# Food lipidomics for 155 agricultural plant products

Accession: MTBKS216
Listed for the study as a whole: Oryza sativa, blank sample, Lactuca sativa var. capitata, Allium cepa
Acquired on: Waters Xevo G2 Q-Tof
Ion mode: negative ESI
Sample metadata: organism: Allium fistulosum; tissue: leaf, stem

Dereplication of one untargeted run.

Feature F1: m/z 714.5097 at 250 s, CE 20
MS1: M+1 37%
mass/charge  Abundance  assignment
196.036  2.2
255.233  30.5  C16H31O2-
256.235  4.8
279.232  100.0  C18H31O2-
280.237  21.7
714.508  18.5  C39H73NO8P- precursor
Assignment: Likely formula C39H74NO8P ([M-H]-, ion C39H73NO8P-). Likely class: Glycerophospholipids. (p = 1.00)

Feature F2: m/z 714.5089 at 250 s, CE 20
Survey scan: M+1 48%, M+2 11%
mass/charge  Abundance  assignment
255.232  34.2  C16H31O2-
256.234  6.7
279.233  100.0  C18H31O2-
280.237  23.2
452.281  3.9
714.509  22.6  C39H73NO8P- precursor
Assignment: phosphatidylethanolamine; PE 16:0_18:2; C39H74NO8P; [M-H]-.

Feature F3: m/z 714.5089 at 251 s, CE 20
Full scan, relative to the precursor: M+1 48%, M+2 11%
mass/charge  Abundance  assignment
140.011  2.7
196.036  3.6
255.232  37.2  C16H31O2-
256.234  5.5
279.233  100.0  C18H31O2-
280.236  24.0
281.235  2.2
452.275  5.6
714.507  22.4  C39H73NO8P- precursor
Assignment: Fragments are those of a phosphatidylethanolamine. Mass fits PE 16:0_18:2, C39H74NO8P, as [M-H]-. Double-bond positions are not determined.

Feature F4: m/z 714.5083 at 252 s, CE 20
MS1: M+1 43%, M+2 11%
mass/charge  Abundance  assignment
140.012  3.8
196.037  3.3
255.231  34.5
256.237  6.7
279.233  100.0  C18H31O2-
280.234  20.7
281.235  2.6
452.277  3.9
714.506  29.9  C39H73NO8P- precursor
Assignment: Head-group and chain ions give phosphatidylethanolamine: PE 16:0_18:2, C39H74NO8P, [M-H]-. Chain lengths come from the fragments; sn-positions and double-bond positions are open.

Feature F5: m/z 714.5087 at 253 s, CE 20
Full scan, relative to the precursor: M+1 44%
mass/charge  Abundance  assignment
140.013  2.8
196.029  2.4
255.232  35.3  C16H31O2-
256.236  8.0
279.232  100.0  C18H31O2-
279.352  2.2
280.235  17.1
281.233  3.7
452.275  3.3
714.506  20.1  C39H73NO8P- precursor
Assignment: Lipid: PE 16:0_18:2 (C39H74NO8P, [M-H]-). Double-bond positions are not determined.

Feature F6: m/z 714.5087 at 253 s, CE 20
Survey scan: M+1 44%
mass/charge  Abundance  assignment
140.011  2.1
196.035  2.2
255.232  32.1  C16H31O2-
256.238  5.7
279.233  100.0  C18H31O2-
280.236  19.5
281.234  2.6
452.285  2.9
714.507  30.1  C39H73NO8P- precursor
Assignment: Lipid: PE 16:0_18:2 (C39H74NO8P, [M-H]-).

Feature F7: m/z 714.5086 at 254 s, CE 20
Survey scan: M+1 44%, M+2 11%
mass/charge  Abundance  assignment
140.011  3.2
196.035  2.5
255.232  36.4  C16H31O2-
256.238  8.7
279.233  100.0  C18H31O2-
280.234  21.6
281.243  2.4
452.275  4.0
714.506  23.9  C39H73NO8P- precursor
Assignment: Level 3: PE 16:0_18:2 | C39H74NO8P | [M-H]-. Double-bond positions are not determined.

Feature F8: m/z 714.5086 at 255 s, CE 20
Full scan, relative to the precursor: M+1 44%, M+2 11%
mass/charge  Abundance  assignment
196.034  4.7
255.235  31.6  C16H31O2-
256.234  8.3
279.230  100.0
280.235  22.7
452.270  4.6
714.503  31.6  C39H73NO8P- precursor
Assignment: Lipid PE 16:0_18:2 (C39H74NO8P, [M-H]-), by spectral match. Chain lengths come from the fragments; sn-positions and double-bond positions are open. Compound class: phosphatidylethanolamine.

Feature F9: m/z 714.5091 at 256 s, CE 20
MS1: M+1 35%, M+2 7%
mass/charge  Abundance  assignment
140.009  2.0
196.042  2.3
255.235  35.0
256.238  4.1
279.233  100.0  C18H31O2-
280.224  12.9
280.241  12.3
281.243  3.4
714.507  39.7  C39H73NO8P- precursor
Assignment: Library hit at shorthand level: PE 16:0_18:2 | C39H74NO8P | [M-H]-. Double-bond positions are not determined. Class: phosphatidylethanolamine.

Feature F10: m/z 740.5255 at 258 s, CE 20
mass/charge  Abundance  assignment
110.975  3.1
168.046  3.1
255.235  9.6
256.231  3.1
277.209  2.2
279.233  100.0  C18H31O2-
279.306  4.3  C20H39-
280.233  12.4
281.247  24.3
282.248  2.4
282.262  3.0
695.066  2.5
740.521  14.5  C41H75NO8P- precursor
Assignment: [M-H]- of PE 18:1_18:2, C41H76NO8P (rule-based lipid annotation). Double-bond positions are not determined.

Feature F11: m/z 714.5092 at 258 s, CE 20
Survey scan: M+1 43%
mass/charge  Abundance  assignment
255.232  34.1  C16H31O2-
256.236  6.0
257.239  2.0
279.232  100.0  C18H31O2-
280.239  8.5
281.245  7.4
452.284  3.1
714.511  27.2  C39H73NO8P- precursor
Assignment: Likely formula C39H74NO8P ([M-H]-, ion C39H73NO8P-). Likely class: Glycerophospholipids. (p = 1.00)

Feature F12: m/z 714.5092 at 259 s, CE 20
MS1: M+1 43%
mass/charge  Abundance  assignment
140.007  2.1
178.017  4.3
255.203  13.5
255.233  55.3  C16H31O2-
256.231  5.2
279.234  100.0  C18H31O2-
280.233  21.7
281.254  6.9
283.242  4.3  C21H31-
307.268  9.8
356.295  2.8
371.421  2.2
452.311  3.0
Assignment: Level 3: PE 16:0_18:2 | C39H74NO8P | [M-H]-. Double-bond positions are not determined.

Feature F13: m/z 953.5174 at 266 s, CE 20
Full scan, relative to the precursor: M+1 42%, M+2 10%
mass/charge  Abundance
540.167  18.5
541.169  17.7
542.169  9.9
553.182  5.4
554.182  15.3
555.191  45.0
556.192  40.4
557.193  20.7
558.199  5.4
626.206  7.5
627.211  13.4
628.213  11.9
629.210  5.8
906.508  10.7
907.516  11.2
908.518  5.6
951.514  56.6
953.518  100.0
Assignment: Not annotated.

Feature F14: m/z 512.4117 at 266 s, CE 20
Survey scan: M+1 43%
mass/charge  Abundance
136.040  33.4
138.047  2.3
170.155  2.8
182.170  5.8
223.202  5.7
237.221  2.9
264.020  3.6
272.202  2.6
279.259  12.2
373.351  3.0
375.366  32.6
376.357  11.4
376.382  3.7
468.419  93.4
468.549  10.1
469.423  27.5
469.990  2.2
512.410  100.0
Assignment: No confident match or formula.

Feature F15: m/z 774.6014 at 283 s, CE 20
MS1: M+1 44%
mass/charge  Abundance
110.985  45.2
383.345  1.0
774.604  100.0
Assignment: Not annotated.

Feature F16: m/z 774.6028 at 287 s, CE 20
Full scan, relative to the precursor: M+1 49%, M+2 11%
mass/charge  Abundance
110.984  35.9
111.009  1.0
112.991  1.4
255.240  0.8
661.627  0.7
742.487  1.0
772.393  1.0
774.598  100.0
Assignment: Unassigned.

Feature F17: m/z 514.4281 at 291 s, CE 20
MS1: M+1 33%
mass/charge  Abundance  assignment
136.041  41.3  C7H6NO2-
137.044  1.8
377.378  53.1  C26H49O-
378.387  15.8
379.376  2.2
470.437  83.1  C32H56NO-
470.558  1.8
470.738  2.0
471.440  47.1
472.384  1.8
472.446  6.4
514.429  100.0  C33H56NO3- precursor
Assignment: Ion formula C33H56NO3-; adduct and structure open. Likely class: Benzene and substituted derivatives. (p = 0.99)

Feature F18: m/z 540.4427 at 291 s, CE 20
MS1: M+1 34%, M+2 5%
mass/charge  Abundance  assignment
136.041  26.6  C7H6NO2-
137.044  3.6
138.045  2.7
300.232  3.6  C20H30NO-
403.394  11.3  C28H51O-
404.391  7.8  C27H50NO-
421.391  2.5
421.439  2.5
422.419  1.6
496.453  77.4  C34H58NO-
497.458  28.6
498.463  6.0
498.516  2.7
540.443  100.0  C35H58NO3- precursor
Assignment: Likely formula C35H59NO3 ([M-H]-, ion C35H58NO3-). Likely class: Benzene and substituted derivatives. (p = 0.92)

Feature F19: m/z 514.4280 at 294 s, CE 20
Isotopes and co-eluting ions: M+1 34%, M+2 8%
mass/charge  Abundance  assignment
136.041  42.7  C7H6NO2-
137.043  5.9
377.379  63.1  C26H49O-
378.390  14.6
379.382  2.4
395.394  2.3
470.439  100.0  C32H56NO-
471.442  43.3
472.444  10.0
514.430  94.6  C33H56NO3- precursor
Assignment: Ion formula C33H56NO3-; adduct and structure open. Likely class: Benzene and substituted derivatives. (p = 0.99)

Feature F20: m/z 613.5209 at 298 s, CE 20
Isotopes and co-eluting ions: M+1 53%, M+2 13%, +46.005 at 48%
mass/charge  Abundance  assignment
180.845  2.4
493.464  100.0  C32H61O3-
494.449  14.3  C35H58O-•
494.470  47.3
495.480  8.2  C32H63O3-
Assignment: Likely formula C40H70O4 ([M-H]-, ion C40H69O4-). (p = 0.97)

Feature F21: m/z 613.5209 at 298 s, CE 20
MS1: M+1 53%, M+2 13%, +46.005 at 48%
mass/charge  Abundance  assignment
210.193  2.2
493.463  100.0  C32H61O3-
493.567  3.0
493.737  2.5
494.468  41.3
495.467  2.4
Assignment: Likely formula C40H70O4 ([M-H]-, ion C40H69O4-). (p = 0.97)

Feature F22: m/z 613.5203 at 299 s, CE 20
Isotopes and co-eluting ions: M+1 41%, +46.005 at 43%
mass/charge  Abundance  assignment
449.474  3.9
493.461  100.0  C32H61O3-
493.770  4.0
494.467  49.5
495.481  15.2  C32H63O3-
573.374  2.6
Assignment: Likely formula C40H70O4 ([M-H]-, ion C40H69O4-). (p = 0.97)

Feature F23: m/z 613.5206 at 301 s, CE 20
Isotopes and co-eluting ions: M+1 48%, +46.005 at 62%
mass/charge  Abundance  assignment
167.064  2.1
449.447  2.1
493.463  100.0  C32H61O3-
494.463  31.5
495.477  12.3  C32H63O3-
Assignment: Likely formula C40H70O4 ([M-H]-, ion C40H69O4-). (p = 0.97)

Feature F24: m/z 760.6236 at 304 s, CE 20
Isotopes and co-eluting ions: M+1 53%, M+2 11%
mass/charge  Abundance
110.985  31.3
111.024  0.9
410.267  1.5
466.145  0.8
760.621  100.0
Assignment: Unassigned.

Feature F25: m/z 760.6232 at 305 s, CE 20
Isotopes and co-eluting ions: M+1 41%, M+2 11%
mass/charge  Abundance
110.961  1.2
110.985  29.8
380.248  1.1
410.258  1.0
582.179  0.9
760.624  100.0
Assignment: Unassigned.

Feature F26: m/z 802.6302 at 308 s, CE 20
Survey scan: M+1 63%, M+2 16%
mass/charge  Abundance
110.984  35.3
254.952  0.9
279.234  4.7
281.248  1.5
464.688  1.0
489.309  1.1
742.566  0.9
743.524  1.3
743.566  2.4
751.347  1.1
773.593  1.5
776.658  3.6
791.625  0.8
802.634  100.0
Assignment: No confident match or formula.

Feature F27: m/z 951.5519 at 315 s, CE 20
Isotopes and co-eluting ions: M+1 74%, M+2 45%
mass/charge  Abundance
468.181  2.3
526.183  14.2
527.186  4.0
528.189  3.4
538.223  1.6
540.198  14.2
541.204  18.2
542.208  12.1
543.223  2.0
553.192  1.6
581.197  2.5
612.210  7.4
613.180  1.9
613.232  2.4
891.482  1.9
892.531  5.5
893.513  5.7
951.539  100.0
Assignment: No annotation.

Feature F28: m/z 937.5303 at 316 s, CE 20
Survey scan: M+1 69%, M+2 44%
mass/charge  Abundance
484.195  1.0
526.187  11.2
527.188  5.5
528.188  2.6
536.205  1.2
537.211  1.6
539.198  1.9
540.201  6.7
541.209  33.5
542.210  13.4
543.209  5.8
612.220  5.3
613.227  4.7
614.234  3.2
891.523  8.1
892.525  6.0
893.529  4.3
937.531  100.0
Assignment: Unknown.

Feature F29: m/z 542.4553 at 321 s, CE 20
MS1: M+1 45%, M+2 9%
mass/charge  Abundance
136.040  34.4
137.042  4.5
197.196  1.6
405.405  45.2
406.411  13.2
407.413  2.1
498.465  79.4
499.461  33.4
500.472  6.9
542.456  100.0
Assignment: Unknown.
